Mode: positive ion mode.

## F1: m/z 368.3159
(351.2895, 44) = C22H39O3+ loss of NH3; (350.3063, 19) = C22H40NO2+ loss of H2O; (334.2803, 9); (333.2788, 100) = C22H37O2+ loss of H2O + NH3; (263.2000, 10); (226.1806, 5) = C13H24NO2+; (221.1903, 11) = C15H25O+; (165.1272, 10) = C11H17O+; (149.1328, 5) = C11H17+; (137.1327, 4); (135.1169, 5) = C10H15+; (133.1016, 5) = C10H13+; (123.1167, 6) = C9H15+; (121.1012, 17) = C9H13+; (115.0867, 8); (113.0960, 11) = C7H13O+; (109.1011, 19) = C8H13+; (107.0856, 12) = C8H11+; (105.0702, 5) = C8H9+; (101.0709, 4); (97.1014, 4); (95.0855, 20) = C7H11+; (95.0491, 9) = C6H7O+; (93.0700, 14) = C7H9+; (85.1013, 10) = C6H13+; (83.0856, 3); (82.9451, 10); (81.0699, 21) = C6H9+; (80.9480, 18); (79.0546, 4) = C6H7+; (71.0859, 4) = C5H11+; (69.0703, 5) = C5H9+; (67.0546, 13) = C5H7+; (59.0608, 4); (57.0704, 6) = C4H9+; (55.0548, 3)
Ion C22H42NO3+, likely [M+NH4]+ of C22H38O3; structure open. Eluted at 257 s.

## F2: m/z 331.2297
(313.2189, 47) = C18H33O2S+ loss of H2O; (296.2138, 7); (295.2084, 74) = C18H31OS+ loss of 2 H2O; (211.1160, 10); (197.1000, 7); (169.1054, 9) = C10H17S+; (155.0892, 9) = C9H15S+; (147.1168, 9) = C11H15+; (147.0837, 9) = C7H15OS+; (143.0890, 14) = C8H15S+; (137.1329, 7) = C10H17+; (137.0424, 13) = C8H9S+; (135.1169, 11) = C10H15+; (133.1016, 8) = C10H13+; (129.0733, 69) = C7H13S+; (123.1169, 16) = C9H15+; (121.1013, 18) = C9H13+; (119.0860, 7) = C9H11+; (115.0574, 11) = C6H11S+; (113.0420, 9) = C6H9S+; (109.1013, 33) = C8H13+; (107.0857, 16) = C8H11+; (101.0421, 15) = C5H9S+; (97.1015, 13) = C7H13+; (97.0109, 12) = C5H5S+; (95.0856, 67) = C7H11+; (93.0700, 17) = C7H9+; (91.0547, 7) = C7H7+; (87.0264, 100) = C4H7S+; (83.0857, 22) = C6H11+; (81.0701, 67) = C6H9+; (79.0547, 8) = C6H7+; (69.0702, 34) = C5H9+; (67.0546, 44) = C5H7+; (57.0705, 9) = C4H9+; (55.0548, 22) = C4H7+
Ion C18H35O3S+; neutral C18H34O3S, RDBE 2; structure open. Eluted at 257 s.

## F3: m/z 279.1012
(252.0735, 5); (251.0703, 63) = C16H11O3+ loss of C2H4; (250.8893, 2); (243.2107, 2); (233.0600, 19) = C16H9O2+ loss of C2H6O; (232.8786, 1); (224.1288, 4); (224.0793, 6); (223.0757, 100) = C15H11O2+ loss of C3H4O; (205.0632, 5); (196.0844, 3); (195.0806, 46) = C14H11O+ loss of C4H4O2; (194.0728, 2); (179.0857, 12) = C14H11+; (178.0775, 6); (177.0703, 6) = C14H9+; (168.0894, 3); (167.0857, 50) = C13H11+; (165.0706, 2); (163.0573, 1); (152.0618, 2); (149.0237, 4); (145.0280, 3); (136.0524, 2); (135.1172, 2); (123.1168, 3); (121.1014, 2); (109.1012, 5); (107.0856, 2); (95.0857, 8); (93.0702, 3); (81.0701, 9) = C6H9+; (79.0545, 1); (69.0702, 3); (67.0547, 5) = C5H7+; (57.0704, 2)
Ion C18H15O3+, likely [M+H]+ of C18H14O3; structure open. Eluted at 262 s.
Candidates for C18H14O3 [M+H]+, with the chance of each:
  2-ethoxy-3-phenylnaphthalene-1,4-dione, CCOC1=C(c2ccccc2)C(=O)c2ccccc2C1=O (0.34)
  2-ethoxy-6-phenylnaphthalene-1,4-dione, CCOC1=CC(=O)c2cc(-c3ccccc3)ccc2C1=O (0.12)
  2-(4-ethoxyphenyl)naphthalene-1,4-dione, CCOc1ccc(C2=CC(=O)c3ccccc3C2=O)cc1 (0.05)
  2-ethoxy-5-phenylnaphthalene-1,4-dione, CCOC1=CC(=O)c2c(cccc2-c2ccccc2)C1=O (0.03)
  other (0.46)

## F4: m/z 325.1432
(279.1011, 6) = C18H15O3+ loss of C2H6O; (252.1103, 4); (252.0740, 3); (251.1331, 1); (251.1068, 43) = C17H15O2+ loss of C3H6O2; (251.0704, 53) = C16H11O3+ loss of C4H10O; (234.0636, 6); (233.0599, 83); (224.0790, 8); (223.0757, 100) = C15H11O2+; (207.1173, 12) = C16H15+; (206.0681, 2); (205.1013, 1); (205.0646, 35) = C15H9O+; (196.0841, 3); (195.1172, 1); (195.0807, 48) = C14H11O+; (194.0725, 3); (180.0891, 4); (179.0856, 58) = C14H11+; (178.0775, 9); (177.0696, 4) = C14H9+; (168.0892, 1); (167.0856, 48) = C13H11+; (165.0701, 3); (145.0284, 3); (129.0700, 7) = C10H9+; (107.0855, 1); (105.0702, 1); (105.0334, 5) = C7H5O+; (95.0854, 3); (91.0544, 5) = C7H7+; (82.9450, 1); (80.9482, 5); (69.0703, 1); (57.0705, 1)
Ion C20H21O4+, likely [M+H]+ of C20H20O4; structure open. Eluted at 263 s.
Candidates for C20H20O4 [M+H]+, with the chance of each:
  diethyl (E)-2,3-diphenylbut-2-enedioate, CCOC(=O)C(=C(C(=O)OCC)c1ccccc1)c1ccccc1 (0.34)
  other (0.66)

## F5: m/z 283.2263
(265.2172, 29) = C17H29O2+ loss of H2O; (237.2210, 9) = C16H29O+ loss of CH2O2; (227.1277, 9); (181.0862, 10); (173.1330, 7); (169.1227, 22) = C10H17O2+; (163.1483, 10) = C12H19+; (155.1073, 4) = C9H15O2+; (149.1334, 13) = C11H17+; (147.1167, 6); (139.1119, 4) = C9H15O+; (137.1322, 12) = C10H17+; (135.1167, 15) = C10H15+; (133.1012, 4); (125.0963, 7) = C8H13O+; (123.1169, 31) = C9H15+; (121.1013, 17) = C9H13+; (111.1168, 11) = C8H15+; (111.0808, 14) = C7H11O+; (109.1014, 51) = C8H13+; (107.0856, 19) = C8H11+; (99.0805, 8) = C6H11O+; (97.1014, 22) = C7H13+; (97.0649, 9) = C6H9O+; (95.0857, 100) = C7H11+; (93.0700, 16) = C7H9+; (85.0650, 8) = C5H9O+; (83.0858, 32) = C6H11+; (81.0701, 66) = C6H9+; (79.0545, 4) = C6H7+; (77.0058, 4); (71.0860, 20) = C5H11+; (69.0703, 28) = C5H9+; (67.0546, 34) = C5H7+; (57.0704, 19) = C4H9+; (55.0548, 14) = C4H7+
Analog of FA 16:1; mass difference +27.9949, +CO. 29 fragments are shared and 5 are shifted. Formula C17H30O3, [M+H]+. The link is tentative. Eluted at 266 s.

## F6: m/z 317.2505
(317.2490, 26) = precursor; (299.2398, 57) = C18H35OS+ loss of H2O; (285.1876, 10); (281.2306, 8) = C18H33S+ loss of 2 H2O; (267.1772, 28); (171.1202, 10) = C10H19S+; (169.1044, 9) = C10H17S+; (157.1046, 9) = C9H17S+; (149.1327, 13) = C11H17+; (147.0838, 18) = C7H15OS+; (143.0890, 14) = C8H15S+; (141.0735, 9) = C8H13S+; (137.1326, 8) = C10H17+; (135.1170, 15) = C10H15+; (129.0733, 30) = C7H13S+; (123.1170, 24) = C9H15+; (121.1013, 19) = C9H13+; (115.0577, 19) = C6H11S+; (113.0419, 10) = C6H9S+; (111.1168, 9) = C8H15+; (109.1013, 54) = C8H13+; (107.0856, 18) = C8H11+; (101.0420, 44) = C5H9S+; (97.1013, 27) = C7H13+; (95.0856, 100) = C7H11+; (93.0700, 25) = C7H9+; (87.0264, 96) = C4H7S+; (85.0108, 12) = C4H5S+; (83.0857, 42) = C6H11+; (81.0701, 91) = C6H9+; (79.0544, 15) = C6H7+; (69.0702, 47) = C5H9+; (67.0546, 54) = C5H7+; (62.9903, 15) = CH3OS+; (57.0705, 12) = C4H9+; (55.0547, 27) = C4H7+
Ion C18H37O2S+; neutral C18H36O2S, RDBE 1; structure open. Eluted at 267 s.

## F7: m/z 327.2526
(309.2432, 3); (296.2303, 6); (295.2264, 100) = C18H31O3+ loss of CH4O; (278.2193, 3); (277.2161, 56) = C18H29O2+ loss of CH6O2; (221.1541, 3); (165.1275, 8) = C11H17O+; (161.1326, 4); (151.1122, 10) = C10H15O+; (149.1325, 3); (137.1324, 3); (137.0964, 3); (135.1169, 6) = C10H15+; (133.1012, 12) = C10H13+; (123.1170, 3); (121.1014, 10) = C9H13+; (119.0858, 3); (113.0960, 7) = C7H13O+; (109.1012, 17) = C8H13+; (107.0856, 8) = C8H11+; (105.0701, 3); (99.0806, 12) = C6H11O+; (97.1012, 7) = C7H13+; (95.0855, 13) = C7H11+; (95.0492, 6) = C6H7O+; (95.0161, 9); (93.0699, 9) = C7H9+; (85.1014, 8) = C6H13+; (82.9451, 3); (81.0702, 17) = C6H9+; (80.9481, 16); (71.0858, 8) = C5H11+; (69.0703, 7) = C5H9+; (67.0546, 10) = C5H7+; (57.0704, 9) = C4H9+; (55.0548, 3)
Ion C19H35O4+, likely [M+H]+ of C19H34O4; structure open. Eluted at 267 s.
Candidates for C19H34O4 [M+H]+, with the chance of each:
  methyl 9,12-dioxooctadecanoate, CCCCCCC(=O)CCC(=O)CCCCCCCC(=O)OC (0.22)
  methyl 8,11-dioxooctadecanoate, CCCCCCCC(=O)CCC(=O)CCCCCCC(=O)OC (0.03)
  other (0.75)

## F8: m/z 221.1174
(221.1174, 88) = precursor; (203.1067, 24) = C13H15O2+ loss of H2O; (187.8404, 4); (179.1066, 54) = C11H15O2+ loss of C2H2O; (178.1229, 10); (175.9628, 7); (175.1118, 20) = C12H15O+ loss of CH2O2; (165.1277, 26) = C11H17O+ loss of C2O2; (165.0915, 6) = C10H13O2+ loss of C3H4O; (165.0551, 81) = C9H9O3+ loss of C4H8; (162.1019, 5); (161.0961, 100) = C11H13O+ loss of C2H4O2; (151.0753, 5) = C9H11O2+ loss of C4H6O; (137.0601, 21) = C8H9O2+ loss of C5H8O; (134.8318, 4); (123.1169, 17) = C9H15+ loss of C4H2O3; (109.1014, 8) = C8H13+; (102.0912, 7); (95.0857, 9) = C7H11+; (93.0702, 4) = C7H9+; (81.0701, 4); (71.0859, 8) = C5H11+; (67.0548, 3); (58.0658, 8); (57.0703, 71) = C4H9+; (55.0185, 3)
Ion formula C13H17O3+; adduct and structure open. Eluted at 267 s.

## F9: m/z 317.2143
(299.2393, 13); (299.2029, 16) = C17H31O2S+ loss of H2O; (285.1880, 43) = C16H29O2S+ loss of CH4O; (267.1777, 98) = C16H27OS+ loss of CH6O2; (217.1952, 15) = C16H25+; (169.1050, 20) = C10H17S+; (155.0889, 14) = C9H15S+; (153.0733, 14) = C9H13S+; (151.0578, 15) = C9H11S+; (149.1327, 15) = C11H17+; (147.0840, 15) = C7H15OS+; (143.0888, 18) = C8H15S+; (135.1168, 23) = C10H15+; (133.1011, 20) = C10H13+; (129.0733, 38) = C7H13S+; (127.0575, 12) = C7H11S+; (123.1171, 24) = C9H15+; (121.1013, 32) = C9H13+; (119.0855, 16) = C9H11+; (115.0578, 27) = C6H11S+; (109.1012, 55) = C8H13+; (107.0856, 29) = C8H11+; (101.0421, 50) = C5H9S+; (97.1013, 13) = C7H13+; (97.0109, 18) = C5H5S+; (95.0856, 91) = C7H11+; (93.0699, 32) = C7H9+; (87.0264, 89) = C4H7S+; (83.0857, 28) = C6H11+; (81.0701, 100) = C6H9+; (79.0544, 20) = C6H7+; (69.0702, 41) = C5H9+; (67.0546, 59) = C5H7+; (62.9904, 12) = CH3OS+; (57.0704, 13) = C4H9+; (55.0548, 25) = C4H7+
Formula only (level 4): ion C17H33O3S+; adduct uncertain. Eluted at 268 s.

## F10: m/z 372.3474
(354.3369, 7) = C22H44NO2+ loss of H2O; (336.3270, 9) = C22H42NO+ loss of 2 H2O; (319.3011, 24) = C22H39O+ loss of 2 H2O + NH3; (301.2901, 7) = C22H37+ loss of H9NO3; (263.2372, 9); (202.1084, 18); (175.1496, 8); (165.0563, 7); (161.1329, 7) = C12H17+; (151.1488, 8) = C11H19+; (149.1332, 7) = C11H17+; (147.1176, 8) = C11H15+; (138.1281, 11); (135.1176, 19) = C10H15+; (133.1017, 9) = C10H13+; (123.1169, 100) = C9H15+; (121.1023, 9) = C9H13+; (119.0862, 8) = C9H11+; (115.0391, 9) = C5H7O3+; (111.1173, 25) = C8H15+; (109.1013, 45) = C8H13+; (107.0861, 11) = C8H11+; (97.1012, 50) = C7H13+; (95.0857, 64) = C7H11+; (93.0705, 18) = C7H9+; (85.1018, 8) = C6H13+; (83.0858, 47) = C6H11+; (82.9454, 8); (81.0702, 66) = C6H9+; (80.9482, 10); (71.0861, 18) = C5H11+; (69.0702, 48) = C5H9+; (67.0549, 24) = C5H7+; (59.0611, 8); (57.0706, 29) = C4H9+; (55.0551, 20) = C4H7+
Ion formula C22H46NO3+; adduct and structure open. Eluted at 269 s.

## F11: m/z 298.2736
(298.2759, 69) = precursor; (281.1317, 8); (280.2639, 14) = C18H34NO+ loss of H2O; (279.2314, 9); (267.1778, 43); (256.2635, 100) = C16H34NO+ loss of C2H2O; (239.1837, 10); (237.2218, 11) = C16H29O+ loss of C2H7NO; (151.1117, 6) = C10H15O+; (149.1328, 12) = C11H17+; (141.0732, 8); (137.1329, 11) = C10H17+; (137.0965, 9) = C9H13O+; (135.1170, 15) = C10H15+; (127.1119, 15) = C8H15O+; (123.1170, 55) = C9H15+; (121.1012, 13) = C9H13+; (119.0854, 13) = C9H11+; (113.0231, 15); (111.1170, 32) = C8H15+; (109.1013, 75) = C8H13+; (107.0856, 14) = C8H11+; (97.1013, 40) = C7H13+; (95.0857, 81) = C7H11+; (93.0697, 20) = C7H9+; (87.0264, 9); (85.1013, 9) = C6H13+; (83.0856, 48) = C6H11+; (83.0493, 7) = C5H7O+; (81.0700, 68) = C6H9+; (79.0546, 8) = C6H7+; (71.0858, 9) = C5H11+; (69.0703, 67) = C5H9+; (67.0547, 34) = C5H7+; (57.0704, 42) = C4H9+; (55.0548, 13) = C4H7+
Ion formula C18H36NO2+; adduct and structure open. Eluted at 269 s.

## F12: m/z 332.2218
(332.2221, 100) = precursor; (315.2149, 7); (314.2110, 70) = C20H28NO2+ loss of H2O; (287.2202, 1); (286.2164, 12) = C19H28NO+ loss of CH2O2; (276.1587, 2); (258.1487, 3) = C16H20NO2+ loss of C4H10O; (240.2689, 4); (95.0853, 2); (91.0543, 9) = C7H7+; (81.0701, 1); (80.9478, 1); (58.0657, 3) = C3H8N+; (57.0705, 1)
Best ion formula, uncertain: C20H30NO3+. Eluted at 271 s.

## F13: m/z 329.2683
(279.2317, 100) = C18H31O2+ loss of CH6O2; (261.2209, 7) = C18H29O+ loss of CH8O3; (201.1483, 18) = C11H21O3+; (187.1330, 78) = C10H19O3+; (183.1382, 18) = C11H19O2+; (169.1227, 17) = C10H17O2+; (165.1275, 12) = C11H17O+; (151.1118, 35) = C10H15O+; (149.1328, 13) = C11H17+; (147.1166, 23) = C11H15+; (145.1223, 7) = C8H17O2+; (135.1166, 36) = C10H15+; (133.1013, 50) = C10H13+; (123.1168, 28) = C9H15+; (121.1012, 19) = C9H13+; (115.1118, 43) = C7H15O+; (113.0963, 45) = C7H13O+; (109.1012, 46) = C8H13+; (107.0854, 26) = C8H11+; (99.0807, 17) = C6H11O+; (97.0646, 11) = C6H9O+; (95.0854, 41) = C7H11+; (93.0696, 21) = C7H9+; (91.0543, 20) = C7H7+; (85.1013, 38) = C6H13+; (85.0648, 32) = C5H9O+; (83.0857, 82) = C6H11+; (82.9452, 12); (81.0700, 73) = C6H9+; (80.9483, 14); (71.0861, 14) = C5H11+; (71.0496, 21) = C4H7O+; (69.0704, 19) = C5H9+; (67.0545, 42) = C5H7+; (57.0704, 14) = C4H9+; (55.0548, 24) = C4H7+
Ion C19H37O4+, likely [M+H]+ of C19H36O4; structure open. Likely class: Fatty Acyls. Eluted at 274 s.

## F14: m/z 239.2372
(239.2376, 21) = precursor; (221.2273, 8) = C16H29+ loss of H2O; (197.1326, 10); (183.1166, 4); (165.1644, 3); (151.9786, 5); (141.1274, 4) = C9H17O+ loss of C7H14; (137.1326, 11) = C10H17+; (133.9679, 13); (123.1167, 25) = C9H15+; (115.9574, 5); (114.0993, 3); (113.0961, 80) = C7H13O+; (113.0596, 3); (111.1169, 5) = C8H15+; (109.1014, 24) = C8H13+; (99.0808, 3); (99.0445, 3); (97.1013, 18) = C7H13+; (95.0856, 53) = C7H11+; (91.0544, 35); (89.0598, 10); (87.0806, 3); (85.1013, 100) = C6H13+; (85.0648, 4); (83.0857, 20) = C6H11+; (81.0701, 33) = C6H9+; (80.9482, 10); (74.9312, 5); (71.0860, 9) = C5H11+; (71.0494, 4); (69.0702, 35) = C5H9+; (67.0546, 17) = C5H7+; (57.0704, 36) = C4H9+; (57.0339, 3); (55.0548, 10) = C4H7+
Ion formula C16H31O+; adduct and structure open. Likely class: Fatty Acyls. Eluted at 277 s.

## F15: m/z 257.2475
(243.1968, 3); (240.2407, 2); (239.2371, 32) = C16H31O+ loss of H2O; (221.2267, 12) = C16H29+ loss of 2 H2O; (215.2203, 4); (214.1361, 2); (197.1446, 3); (196.1415, 14); (195.1383, 3); (189.1637, 3); (155.1435, 4); (151.1487, 3); (147.1175, 2); (141.1275, 2); (137.1327, 8) = C10H17+; (127.1118, 39) = C8H15O+; (123.1170, 26) = C9H15+; (113.0962, 53) = C7H13O+; (111.1169, 9) = C8H15+; (109.1013, 39) = C8H13+; (97.1011, 20) = C7H13+; (95.0856, 52) = C7H11+; (87.0807, 3); (85.1013, 65) = C6H13+; (85.0650, 3); (83.0857, 20) = C6H11+; (82.9449, 2); (81.0701, 41) = C6H9+; (80.9480, 16); (73.0651, 7) = C4H9O+; (71.0859, 4); (71.0495, 7) = C4H7O+; (69.0702, 23) = C5H9+; (67.0546, 23) = C5H7+; (57.0704, 100) = C4H9+; (55.0547, 12) = C4H7+
Ion C16H33O2+, likely [M+H]+ of C16H32O2; structure open. Eluted at 278 s.

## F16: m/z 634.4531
(617.4284, 4) = C33H61O10+ loss of NH3; (599.3939, 2); (546.5607, 1); (491.2830, 1); (447.3469, 5); (335.2570, 7) = C21H35O3+; (292.2346, 2); (291.2311, 25) = C19H31O2+; (273.2244, 2); (255.1598, 2); (247.2055, 18) = C17H27O+; (221.1390, 2); (209.1183, 4) = C12H17O3+; (191.1074, 2); (177.1127, 17) = C8H17O4+; (175.0971, 2); (167.1073, 1); (165.0912, 12) = C10H13O2+; (163.1117, 2); (149.0969, 4) = C10H13O+; (147.0809, 7) = C10H11O+; (135.0811, 4); (134.0901, 1); (133.0861, 60) = C6H13O3+; (131.0707, 5) = C6H11O3+; (121.0648, 21) = C8H9O+; (119.0495, 2); (107.0704, 3); (102.0917, 6); (93.0701, 1); (89.0598, 100) = C4H9O2+; (87.0442, 18) = C4H7O2+; (85.1014, 22) = C6H13+; (80.9482, 2); (71.0859, 40) = C5H11+; (57.0704, 18) = C4H9+
Ion formula C33H64NO10+; adduct and structure open. Eluted at 283 s.

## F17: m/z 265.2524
(265.2528, 100) = precursor; (247.2424, 63) = C18H31+ loss of H2O; (177.1642, 15) = C13H21+ loss of C5H12O; (163.1484, 21) = C12H19+; (163.1127, 4); (149.1326, 32) = C11H17+; (135.1171, 32) = C10H15+; (125.0964, 6) = C8H13O+; (123.1172, 20) = C9H15+; (121.1012, 43) = C9H13+; (111.1169, 17) = C8H15+; (109.1013, 39) = C8H13+; (107.0858, 25) = C8H11+; (102.0918, 4); (99.0807, 5) = C6H11O+; (97.1013, 58) = C7H13+; (97.0649, 14) = C6H9O+; (95.0856, 62) = C7H11+; (93.0700, 16) = C7H9+; (87.0440, 5); (85.1013, 5) = C6H13+; (83.0856, 55) = C6H11+; (81.0700, 63) = C6H9+; (80.9481, 43); (79.0543, 4) = C6H7+; (71.0859, 14) = C5H11+; (71.0498, 4) = C4H7O+; (69.0702, 57) = C5H9+; (67.0545, 33) = C5H7+; (63.0595, 3); (57.0704, 22) = C4H9+; (55.0548, 22) = C4H7+
Ion formula C18H33O+; adduct and structure open. Eluted at 285 s.

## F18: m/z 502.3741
(486.3547, 1); (485.3468, 14) = C27H49O7+ loss of NH3; (448.3510, 1); (447.3474, 4); (360.2112, 3); (359.2068, 34) = C18H31O7+; (335.2596, 4); (315.1813, 4) = C16H27O6+; (292.2347, 2); (291.2315, 26); (273.2223, 1); (271.1536, 5) = C14H23O5+; (253.1453, 1); (247.2057, 15) = C17H27O+; (227.1281, 1); (209.1174, 12) = C12H17O3+; (177.1125, 15); (167.1076, 1); (166.0948, 1); (165.0913, 35) = C10H13O2+; (163.1122, 4); (149.0966, 5) = C10H13O+; (147.0806, 10) = C10H11O+; (135.0810, 3); (134.0895, 1); (133.0861, 58); (121.0649, 40) = C8H9O+; (107.0706, 2); (93.0701, 4) = C7H9+; (89.0598, 100); (87.0442, 7) = C4H7O2+; (85.1014, 20) = C6H13+; (82.9453, 1); (80.9483, 4); (71.0859, 38) = C5H11+; (57.0704, 16) = C4H9+
Ion formula C27H52NO7+; adduct and structure open. Likely class: Benzene and substituted derivatives. Eluted at 287 s.

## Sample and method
Source given for the study: environmental samples
Mass spectrometer: Q Exactive
Preparation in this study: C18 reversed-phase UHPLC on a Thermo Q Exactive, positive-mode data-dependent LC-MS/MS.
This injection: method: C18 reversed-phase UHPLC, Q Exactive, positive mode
Data set: EMP 500 Metabolomics
Tags: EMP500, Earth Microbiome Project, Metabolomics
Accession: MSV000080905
